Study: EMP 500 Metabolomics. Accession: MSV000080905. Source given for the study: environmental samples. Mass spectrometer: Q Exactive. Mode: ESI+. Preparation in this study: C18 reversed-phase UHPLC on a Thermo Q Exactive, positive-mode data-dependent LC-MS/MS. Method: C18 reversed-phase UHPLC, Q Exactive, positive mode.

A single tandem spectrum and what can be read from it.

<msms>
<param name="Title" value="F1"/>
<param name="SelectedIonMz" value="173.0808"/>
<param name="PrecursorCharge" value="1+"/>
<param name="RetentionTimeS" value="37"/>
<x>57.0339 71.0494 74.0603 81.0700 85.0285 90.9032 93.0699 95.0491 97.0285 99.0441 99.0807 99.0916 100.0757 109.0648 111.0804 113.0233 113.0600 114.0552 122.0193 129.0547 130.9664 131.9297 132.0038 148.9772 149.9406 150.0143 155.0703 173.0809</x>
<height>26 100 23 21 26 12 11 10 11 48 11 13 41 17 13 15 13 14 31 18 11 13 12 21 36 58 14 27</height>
<ion>"C3H5O+ (C5H8O3 lost)" "C4H7O+ (C4H6O3 lost)" "" "C6H9+ (C2H4O4 lost)" "C4H5O2+ (C4H8O2 lost)" "" "C7H9+ (CH4O4 lost)" "C6H7O+ (C2H6O3 lost)" "C5H5O2+ (C3H8O2 lost)" "C5H7O2+ (C3H6O2 lost)" "C6H11O+ (C2H2O3 lost)" "" "" "C7H9O+ (CH2O2 + H2O lost)" "C7H11O+ (CH2O3 lost)" "C5H5O3+ (C3H8O lost)" "C6H9O2+ (C2H4O2 lost)" "" "" "C6H9O3+ (C2H4O lost)" "" "" "" "" "" "" "C8H11O3+ (H2O lost)" "precursor"</ion>
</msms>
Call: Ion formula C8H13O4+; adduct and structure open.
